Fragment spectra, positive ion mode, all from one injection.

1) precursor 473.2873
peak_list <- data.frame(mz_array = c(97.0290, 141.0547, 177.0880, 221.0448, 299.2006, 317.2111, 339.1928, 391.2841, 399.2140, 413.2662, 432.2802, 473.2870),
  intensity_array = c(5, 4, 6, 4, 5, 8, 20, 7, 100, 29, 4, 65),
  assignment = c("C5H5O2+", "C7H9O3+", "C9H14NaO2+", NA, "C20H27O2+", "C20H29O3+", "C20H28NaO3+", NA, "C22H32NaO5+ (C4H10O lost)", "C24H38NaO4+ (C2H4O2 lost)", NA, "C26H42NaO6+ precursor"))
Interpretation: C26H42NaO6+; most likely C26H42O6 as [M+Na]+. No structure assigned. Likely class: Prenol lipids. (p = 0.98). Retention time: 7.8 min.

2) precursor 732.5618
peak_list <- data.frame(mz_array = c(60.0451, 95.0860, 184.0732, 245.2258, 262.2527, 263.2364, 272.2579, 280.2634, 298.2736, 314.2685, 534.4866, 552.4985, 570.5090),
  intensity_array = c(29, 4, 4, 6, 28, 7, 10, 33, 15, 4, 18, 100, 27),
  assignment = c("C2H6NO+", "C7H11+", NA, "C18H29+", "C18H32N+", "C18H31O+", "C16H34NO2+", "C18H34NO+", "C18H36NO2+", NA, "C34H64NO3+", "C34H66NO4+", "C34H68NO5+"))
Interpretation: C40H78NO10+; most likely C40H77NO10 as [M+H]+. No structure assigned. (p = 0.99). Retention time: 7.8 min.

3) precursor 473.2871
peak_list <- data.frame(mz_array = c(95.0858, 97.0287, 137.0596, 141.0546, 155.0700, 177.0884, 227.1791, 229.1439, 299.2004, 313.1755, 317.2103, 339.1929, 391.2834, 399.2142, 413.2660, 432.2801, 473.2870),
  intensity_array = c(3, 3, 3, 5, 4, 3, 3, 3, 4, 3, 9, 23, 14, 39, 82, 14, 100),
  assignment = c(NA, NA, NA, "C7H9O3+", "C8H11O3+", NA, NA, NA, "C20H27O2+", NA, NA, "C20H28NaO3+", NA, "C22H32NaO5+ (C4H10O lost)", "C24H38NaO4+ (C2H4O2 lost)", NA, "C26H42NaO6+ precursor"))
Interpretation: C26H42NaO6+; most likely C26H42O6 as [M+Na]+. No structure assigned. Likely class: Prenol lipids. (p = 0.98). Retention time: 7.8 min.

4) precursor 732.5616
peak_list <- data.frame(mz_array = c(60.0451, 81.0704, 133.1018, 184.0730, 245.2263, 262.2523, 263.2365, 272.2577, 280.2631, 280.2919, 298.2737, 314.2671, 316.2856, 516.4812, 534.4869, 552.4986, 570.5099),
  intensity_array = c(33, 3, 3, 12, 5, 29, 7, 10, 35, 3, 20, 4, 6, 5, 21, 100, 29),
  assignment = c("C2H6NO+", NA, NA, "C9H12O4+•", "C18H29+", "C18H32N+", "C18H31O+", "C16H34NO2+", "C18H34NO+", NA, "C18H36NO2+", NA, "C18H38NO3+", NA, "C34H64NO3+", "C34H66NO4+", "C34H68NO5+"))
Interpretation: C40H78NO10+; most likely C40H77NO10 as [M+H]+. No structure assigned. (p = 0.99). Retention time: 7.8 min.

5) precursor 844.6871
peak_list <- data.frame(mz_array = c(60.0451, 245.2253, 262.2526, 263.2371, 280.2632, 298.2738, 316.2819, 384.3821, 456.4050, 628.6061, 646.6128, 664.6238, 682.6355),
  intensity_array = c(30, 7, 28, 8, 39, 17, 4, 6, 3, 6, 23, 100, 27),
  assignment = c("C2H6NO+", NA, "C18H32N+", "C18H31O+", "C18H34NO+", "C18H36NO2+", NA, "C24H50NO2+", NA, NA, "C42H80NO3+", "C42H82NO4+", "C42H84NO5+"))
Interpretation: C48H94NO10+; most likely C48H93NO10 as [M+H]+. No structure assigned. Likely class: Sphingolipids. (p = 0.97). Retention time: 7.9 min.

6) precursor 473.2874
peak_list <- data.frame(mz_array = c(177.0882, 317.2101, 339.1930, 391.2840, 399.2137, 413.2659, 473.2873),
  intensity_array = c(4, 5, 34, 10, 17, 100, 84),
  assignment = c("C9H14NaO2+", NA, "C20H28NaO3+", NA, "C22H32NaO5+ (C4H10O lost)", "C24H38NaO4+ (C2H4O2 lost)", "C26H42NaO6+ precursor"))
Interpretation: C26H42NaO6+; most likely C26H42O6 as [M+Na]+. No structure assigned. (p = 0.97). Retention time: 7.9 min.

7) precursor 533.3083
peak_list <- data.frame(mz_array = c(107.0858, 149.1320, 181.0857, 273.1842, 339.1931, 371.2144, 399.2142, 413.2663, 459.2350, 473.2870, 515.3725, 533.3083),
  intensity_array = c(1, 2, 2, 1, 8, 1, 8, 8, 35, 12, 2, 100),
  assignment = c(NA, "C11H17+", "C10H13O3+", NA, "C20H28NaO3+", NA, "C22H32NaO5+", "C24H38NaO4+", "C24H36NaO7+ (C4H10O lost)", "C26H42NaO6+ (C2H4O2 lost)", NA, "C28H46NaO8+ precursor"))
Interpretation: C28H46NaO8+; most likely C28H46O8 as [M+Na]+. No structure assigned. (p = 0.95). Retention time: 7.9 min.

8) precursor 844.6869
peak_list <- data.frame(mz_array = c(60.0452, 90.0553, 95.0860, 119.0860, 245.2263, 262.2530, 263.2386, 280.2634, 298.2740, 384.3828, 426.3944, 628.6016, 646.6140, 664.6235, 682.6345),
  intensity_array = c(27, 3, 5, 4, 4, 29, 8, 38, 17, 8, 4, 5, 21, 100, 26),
  assignment = c("C2H6NO+", NA, "C7H11+", NA, "C18H29+", "C18H32N+", "C18H31O+", "C18H34NO+", "C18H36NO2+", "C24H50NO2+", NA, NA, "C42H80NO3+", "C42H82NO4+", "C42H84NO5+"))
Interpretation: C48H94NO10+; most likely C48H93NO10 as [M+H]+. No structure assigned. Likely class: Sphingolipids. (p = 0.97). Retention time: 7.9 min.

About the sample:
Organism or sample type: Vaccinium angustifolium
Acquired on: Orbitrap Fusion
Material: stem
Setting: botanical garden, adult live plants
Study: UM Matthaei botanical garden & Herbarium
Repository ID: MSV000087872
